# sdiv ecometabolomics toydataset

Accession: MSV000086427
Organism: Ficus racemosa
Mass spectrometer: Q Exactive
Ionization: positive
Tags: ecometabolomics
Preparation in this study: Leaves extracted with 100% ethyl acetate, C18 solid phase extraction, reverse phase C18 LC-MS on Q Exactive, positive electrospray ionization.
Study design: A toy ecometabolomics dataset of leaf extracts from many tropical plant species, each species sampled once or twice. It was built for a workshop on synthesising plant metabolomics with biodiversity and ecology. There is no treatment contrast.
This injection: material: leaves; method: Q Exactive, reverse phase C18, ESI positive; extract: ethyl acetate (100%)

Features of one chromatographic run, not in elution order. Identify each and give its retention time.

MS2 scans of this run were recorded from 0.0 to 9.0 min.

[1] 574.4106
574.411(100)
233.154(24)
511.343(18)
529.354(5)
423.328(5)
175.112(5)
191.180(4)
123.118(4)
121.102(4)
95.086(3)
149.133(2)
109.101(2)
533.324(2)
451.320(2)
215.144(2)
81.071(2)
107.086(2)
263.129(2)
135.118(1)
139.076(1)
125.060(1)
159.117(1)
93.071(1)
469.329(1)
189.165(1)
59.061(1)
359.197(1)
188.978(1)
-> Best ion formula, uncertain: C34H56NO6+. Elutes at 5.48 min.
Peaks: 81.071 C6H9+; 93.071 C7H9+; 95.086 C7H11+; 107.086 C8H11+; 109.101 C8H13+; 123.118 C9H15+; 125.060 C7H9O2+; 135.118 C10H15+; 139.076 C8H11O2+; 149.133 C11H17+; 159.117 C12H15+; 175.112 C12H15O+; 189.165 C14H21+; 191.180 C14H23+; 215.144 C15H19O+; 233.154 C15H21O2+; 263.129 C15H19O4+; 423.328 C29H43O2+; 511.343 C32H47O5+; 529.354 C32H49O6+; 574.411 precursor

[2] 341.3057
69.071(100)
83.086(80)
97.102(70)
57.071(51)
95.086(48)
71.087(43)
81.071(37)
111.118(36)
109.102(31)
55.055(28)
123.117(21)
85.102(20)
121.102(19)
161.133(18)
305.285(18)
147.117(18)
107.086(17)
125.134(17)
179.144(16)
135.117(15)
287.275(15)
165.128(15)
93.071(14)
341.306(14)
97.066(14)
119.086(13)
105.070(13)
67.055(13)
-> The ion is C21H41O3+. Elutes at 5.35 min.
Peaks: 55.055 C4H7+; 57.071 C4H9+; 67.055 C5H7+; 69.071 C5H9+; 71.087 C5H11+; 81.071 C6H9+; 83.086 C6H11+; 85.102 C6H13+; 93.071 C7H9+; 95.086 C7H11+; 97.066 C6H9O+; 97.102 C7H13+; 105.070 C8H9+; 107.086 C8H11+; 109.102 C8H13+; 111.118 C8H15+; 119.086 C9H11+; 123.117 C9H15+; 125.134 C9H17+; 135.117 C10H15+; 147.117 C11H15+; 161.133 C12H17+; 165.128 C11H17O+; 179.144 C12H19O+; 287.275 C21H35+; 305.285 C21H37O+; 341.306 precursor

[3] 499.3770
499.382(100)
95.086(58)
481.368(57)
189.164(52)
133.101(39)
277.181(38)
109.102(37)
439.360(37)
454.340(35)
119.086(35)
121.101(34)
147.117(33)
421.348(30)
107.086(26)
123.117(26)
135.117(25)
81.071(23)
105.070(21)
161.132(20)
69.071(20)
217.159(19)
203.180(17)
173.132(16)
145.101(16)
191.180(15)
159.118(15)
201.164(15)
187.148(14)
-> The ion is C32H51O4+. Elutes at 6.28 min.
Peaks: 69.071 C5H9+; 81.071 C6H9+; 95.086 C7H11+; 105.070 C8H9+; 107.086 C8H11+; 109.102 C8H13+; 119.086 C9H11+; 123.117 C9H15+; 135.117 C10H15+; 145.101 C11H13+; 147.117 C11H15+; 159.118 C12H15+; 161.132 C12H17+; 173.132 C13H17+; 187.148 C14H19+; 189.164 C14H21+; 191.180 C14H23+; 201.164 C15H21+; 203.180 C15H23+; 277.181 C17H25O3+; 421.348 C30H45O+; 439.360 C30H47O2+; 499.382 precursor

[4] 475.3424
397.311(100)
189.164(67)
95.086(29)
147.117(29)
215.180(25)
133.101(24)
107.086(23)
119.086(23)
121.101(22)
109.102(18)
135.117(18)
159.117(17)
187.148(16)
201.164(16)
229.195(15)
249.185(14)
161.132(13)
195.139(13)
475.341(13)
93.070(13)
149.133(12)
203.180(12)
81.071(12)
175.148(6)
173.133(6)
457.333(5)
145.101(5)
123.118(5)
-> The ion is C29H47O5+. Elutes at 5.61 min.
Peaks: 81.071 C6H9+; 93.070 C7H9+; 95.086 C7H11+; 107.086 C8H11+; 109.102 C8H13+; 119.086 C9H11+; 123.118 C9H15+; 135.117 C10H15+; 145.101 C11H13+; 147.117 C11H15+; 149.133 C11H17+; 159.117 C12H15+; 161.132 C12H17+; 173.133 C13H17+; 175.148 C13H19+; 187.148 C14H19+; 189.164 C14H21+; 195.139 C12H19O2+; 201.164 C15H21+; 203.180 C15H23+; 215.180 C16H23+; 229.195 C17H25+; 397.311 C27H41O2+; 457.333 C29H45O4+; 475.341 precursor

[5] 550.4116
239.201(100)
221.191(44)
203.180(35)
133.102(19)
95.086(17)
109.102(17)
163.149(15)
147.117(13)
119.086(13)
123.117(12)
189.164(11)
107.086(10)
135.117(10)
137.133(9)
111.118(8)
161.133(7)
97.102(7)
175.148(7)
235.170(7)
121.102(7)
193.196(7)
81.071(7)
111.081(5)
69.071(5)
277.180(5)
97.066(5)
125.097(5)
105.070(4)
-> Likely formula C32H52O6 ([M+NH4]+, ion C32H56NO6+). Elutes at 5.36 min.
Peaks: 69.071 C5H9+; 81.071 C6H9+; 95.086 C7H11+; 97.066 C6H9O+; 97.102 C7H13+; 105.070 C8H9+; 107.086 C8H11+; 109.102 C8H13+; 111.081 C7H11O+; 111.118 C8H15+; 119.086 C9H11+; 123.117 C9H15+; 125.097 C8H13O+; 135.117 C10H15+; 137.133 C10H17+; 147.117 C11H15+; 161.133 C12H17+; 163.149 C12H19+; 175.148 C13H19+; 189.164 C14H21+; 193.196 C14H25+; 203.180 C15H23+; 221.191 C15H25O+; 235.170 C15H23O2+; 239.201 C15H27O2+; 277.180 C17H25O3+

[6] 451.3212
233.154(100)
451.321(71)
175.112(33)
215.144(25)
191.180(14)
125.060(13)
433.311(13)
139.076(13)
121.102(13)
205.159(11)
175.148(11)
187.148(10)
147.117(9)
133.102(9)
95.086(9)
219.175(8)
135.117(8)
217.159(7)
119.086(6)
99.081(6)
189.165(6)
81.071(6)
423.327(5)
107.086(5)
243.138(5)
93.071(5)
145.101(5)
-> The ion is C30H43O3+. Possibly formed in the source. Elutes at 5.88 min.
Peaks: 81.071 C6H9+; 93.071 C7H9+; 95.086 C7H11+; 99.081 C6H11O+; 107.086 C8H11+; 119.086 C9H11+; 125.060 C7H9O2+; 135.117 C10H15+; 139.076 C8H11O2+; 145.101 C11H13+; 147.117 C11H15+; 175.112 C12H15O+; 175.148 C13H19+; 187.148 C14H19+; 189.165 C14H21+; 191.180 C14H23+; 205.159 C14H21O+; 215.144 C15H19O+; 217.159 C15H21O+; 219.175 C15H23O+; 233.154 C15H21O2+; 423.327 C29H43O2+; 433.311 C30H41O2+; 451.321 precursor

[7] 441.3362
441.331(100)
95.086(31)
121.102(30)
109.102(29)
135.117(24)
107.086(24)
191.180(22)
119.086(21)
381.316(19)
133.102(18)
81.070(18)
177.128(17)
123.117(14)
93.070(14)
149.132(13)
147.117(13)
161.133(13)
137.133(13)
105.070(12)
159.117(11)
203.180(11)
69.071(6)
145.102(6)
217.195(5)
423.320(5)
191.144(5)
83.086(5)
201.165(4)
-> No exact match. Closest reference: Trametenolic acid, CC(C)=CCCC(C(=O)O)C1CCC2(C)C3=C(CCC12C)C1(C)CCC(O)C(C)(C)C1CC3 ([M+H-H2O]+ 439.3571), shifted by +1.9793 (+O -CH2). That gives C29H45O3+. The scaffold is a hypothesis. Elutes at 6.25 min.
Peaks: 69.071 C5H9+; 81.070 C6H9+; 83.086 C6H11+; 93.070 C7H9+; 95.086 C7H11+; 105.070 C8H9+; 107.086 C8H11+; 109.102 C8H13+; 119.086 C9H11+; 123.117 C9H15+; 135.117 C10H15+; 137.133 C10H17+; 145.102 C11H13+; 147.117 C11H15+; 149.132 C11H17+; 159.117 C12H15+; 161.133 C12H17+; 177.128 C12H17O+; 191.144 C13H19O+; 191.180 C14H23+; 201.165 C15H21+; 203.180 C15H23+

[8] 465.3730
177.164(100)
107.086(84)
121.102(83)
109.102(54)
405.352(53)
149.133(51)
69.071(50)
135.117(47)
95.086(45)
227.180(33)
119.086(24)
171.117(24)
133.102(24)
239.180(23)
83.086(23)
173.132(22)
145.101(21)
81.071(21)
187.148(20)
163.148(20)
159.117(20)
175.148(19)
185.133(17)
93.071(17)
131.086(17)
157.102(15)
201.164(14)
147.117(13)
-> The ion is C32H49O2+. Elutes at 5.94 min.
Peaks: 69.071 C5H9+; 81.071 C6H9+; 83.086 C6H11+; 93.071 C7H9+; 95.086 C7H11+; 107.086 C8H11+; 109.102 C8H13+; 119.086 C9H11+; 131.086 C10H11+; 135.117 C10H15+; 145.101 C11H13+; 147.117 C11H15+; 149.133 C11H17+; 157.102 C12H13+; 159.117 C12H15+; 163.148 C12H19+; 171.117 C13H15+; 173.132 C13H17+; 175.148 C13H19+; 177.164 C13H21+; 185.133 C14H17+; 187.148 C14H19+; 201.164 C15H21+; 227.180 C17H23+; 239.180 C18H23+; 405.352 C30H45+

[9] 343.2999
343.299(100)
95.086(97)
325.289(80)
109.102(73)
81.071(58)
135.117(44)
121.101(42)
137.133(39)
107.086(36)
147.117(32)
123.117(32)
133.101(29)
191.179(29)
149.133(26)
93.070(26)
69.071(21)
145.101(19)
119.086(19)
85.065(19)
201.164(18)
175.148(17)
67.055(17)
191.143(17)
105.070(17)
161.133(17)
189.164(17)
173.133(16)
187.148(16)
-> The ion is C24H39O+. Elutes at 6.07 min.
Peaks: 67.055 C5H7+; 69.071 C5H9+; 81.071 C6H9+; 85.065 C5H9O+; 93.070 C7H9+; 95.086 C7H11+; 105.070 C8H9+; 107.086 C8H11+; 109.102 C8H13+; 119.086 C9H11+; 123.117 C9H15+; 135.117 C10H15+; 137.133 C10H17+; 145.101 C11H13+; 147.117 C11H15+; 149.133 C11H17+; 161.133 C12H17+; 173.133 C13H17+; 175.148 C13H19+; 189.164 C14H21+; 191.143 C13H19O+; 201.164 C15H21+; 343.299 precursor

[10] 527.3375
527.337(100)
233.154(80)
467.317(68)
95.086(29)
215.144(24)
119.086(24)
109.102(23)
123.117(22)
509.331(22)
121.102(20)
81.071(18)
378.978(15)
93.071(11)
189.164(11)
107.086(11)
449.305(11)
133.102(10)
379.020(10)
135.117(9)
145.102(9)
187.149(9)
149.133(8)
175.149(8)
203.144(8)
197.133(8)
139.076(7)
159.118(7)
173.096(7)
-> Likely formula C32H46O6 ([M+H]+, ion C32H47O6+). Elutes at 5.20 min.
Peaks: 81.071 C6H9+; 93.071 C7H9+; 95.086 C7H11+; 107.086 C8H11+; 109.102 C8H13+; 119.086 C9H11+; 123.117 C9H15+; 135.117 C10H15+; 139.076 C8H11O2+; 145.102 C11H13+; 149.133 C11H17+; 159.118 C12H15+; 173.096 C12H13O+; 175.149 C13H19+; 187.149 C14H19+; 189.164 C14H21+; 197.133 C15H17+; 203.144 C14H19O+; 215.144 C15H19O+; 233.154 C15H21O2+; 467.317 C30H43O4+; 527.337 precursor

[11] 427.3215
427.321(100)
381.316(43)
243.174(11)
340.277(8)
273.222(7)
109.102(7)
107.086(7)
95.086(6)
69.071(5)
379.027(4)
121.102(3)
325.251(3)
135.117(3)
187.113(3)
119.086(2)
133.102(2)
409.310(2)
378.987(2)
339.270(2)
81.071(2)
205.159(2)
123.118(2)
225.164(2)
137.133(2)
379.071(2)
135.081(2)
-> The ion is C28H43O3+. Elutes at 5.91 min.
Peaks: 69.071 C5H9+; 81.071 C6H9+; 95.086 C7H11+; 107.086 C8H11+; 109.102 C8H13+; 119.086 C9H11+; 123.118 C9H15+; 135.081 C9H11O+; 135.117 C10H15+; 137.133 C10H17+; 187.113 C13H15O+; 273.222 C19H29O+; 339.270 C24H35O+; 340.277 C24H36O+•; 381.316 C27H41O+; 427.321 precursor

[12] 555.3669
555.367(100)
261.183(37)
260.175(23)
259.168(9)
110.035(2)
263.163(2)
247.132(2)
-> Likely formula C32H52O6 ([M+Na]+, ion C32H52NaO6+). This ion alone may not settle the call. Elutes at 5.37 min.
Peaks: 247.132 C13H20NaO3+; 259.168 C15H24NaO2+; 261.183 C15H26NaO2+; 263.163 C14H24NaO3+; 555.367 precursor

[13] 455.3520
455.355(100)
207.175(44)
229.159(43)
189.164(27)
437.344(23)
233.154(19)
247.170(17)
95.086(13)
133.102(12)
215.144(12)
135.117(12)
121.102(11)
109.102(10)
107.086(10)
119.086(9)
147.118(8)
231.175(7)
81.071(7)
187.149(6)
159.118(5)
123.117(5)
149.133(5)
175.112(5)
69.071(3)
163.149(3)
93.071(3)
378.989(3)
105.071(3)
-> The ion is C30H47O3+. Elutes at 5.56 min.
Peaks: 69.071 C5H9+; 81.071 C6H9+; 93.071 C7H9+; 95.086 C7H11+; 105.071 C8H9+; 107.086 C8H11+; 109.102 C8H13+; 119.086 C9H11+; 123.117 C9H15+; 135.117 C10H15+; 147.118 C11H15+; 149.133 C11H17+; 159.118 C12H15+; 163.149 C12H19+; 175.112 C12H15O+; 187.149 C14H19+; 189.164 C14H21+; 207.175 C14H23O+; 215.144 C15H19O+; 229.159 C16H21O+; 231.175 C16H23O+; 233.154 C15H21O2+; 247.170 C16H23O2+; 437.344 C30H45O2+; 455.355 precursor

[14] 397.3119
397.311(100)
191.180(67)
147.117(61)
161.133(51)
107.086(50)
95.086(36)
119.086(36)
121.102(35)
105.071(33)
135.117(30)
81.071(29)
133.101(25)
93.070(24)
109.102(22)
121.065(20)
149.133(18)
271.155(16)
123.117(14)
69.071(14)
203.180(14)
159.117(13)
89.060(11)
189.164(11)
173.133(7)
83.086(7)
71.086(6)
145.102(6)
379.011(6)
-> The ion is C27H41O2+. Elutes at 5.25 min.
Peaks: 69.071 C5H9+; 71.086 C5H11+; 81.071 C6H9+; 83.086 C6H11+; 93.070 C7H9+; 95.086 C7H11+; 105.071 C8H9+; 107.086 C8H11+; 109.102 C8H13+; 119.086 C9H11+; 121.065 C8H9O+; 123.117 C9H15+; 135.117 C10H15+; 145.102 C11H13+; 147.117 C11H15+; 149.133 C11H17+; 159.117 C12H15+; 161.133 C12H17+; 173.133 C13H17+; 189.164 C14H21+; 191.180 C14H23+; 203.180 C15H23+; 397.311 precursor

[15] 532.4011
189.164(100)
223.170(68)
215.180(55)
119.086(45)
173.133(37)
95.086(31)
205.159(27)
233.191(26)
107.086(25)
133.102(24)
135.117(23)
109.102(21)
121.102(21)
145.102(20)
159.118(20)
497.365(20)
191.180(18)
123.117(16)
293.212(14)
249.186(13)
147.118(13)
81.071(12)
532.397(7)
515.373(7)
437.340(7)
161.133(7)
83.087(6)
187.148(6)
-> Likely formula C32H50O5 ([M+NH4]+, ion C32H54NO5+). Elutes at 5.89 min.
Peaks: 81.071 C6H9+; 83.087 C6H11+; 95.086 C7H11+; 107.086 C8H11+; 109.102 C8H13+; 119.086 C9H11+; 123.117 C9H15+; 135.117 C10H15+; 145.102 C11H13+; 147.118 C11H15+; 159.118 C12H15+; 161.133 C12H17+; 173.133 C13H17+; 187.148 C14H19+; 189.164 C14H21+; 191.180 C14H23+; 205.159 C14H21O+; 215.180 C16H23+; 223.170 C14H23O2+; 233.191 C16H25O+; 249.186 C16H25O2+; 293.212 C18H29O3+; 497.365 C32H49O4+; 532.397 precursor
Possible structures for C32H50O5 [M+NH4]+ (probability): 3-O-Acetyloleanderolide, CC(=O)OC1CCC2(C)C(CCC3(C)C2CC(O)C24OC(=O)C5(CCC(C)(C)CC52)CCC34C)C1(C)C: 0.06; Alisol B 23-acetate, CC(=O)OC(CC(C)C1=C2CC(O)C3C4(C)CCC(=O)C(C)(C)C4CCC3(C)C2(C)CC1)C1OC1(C)C: 0.05; not listed: 0.89
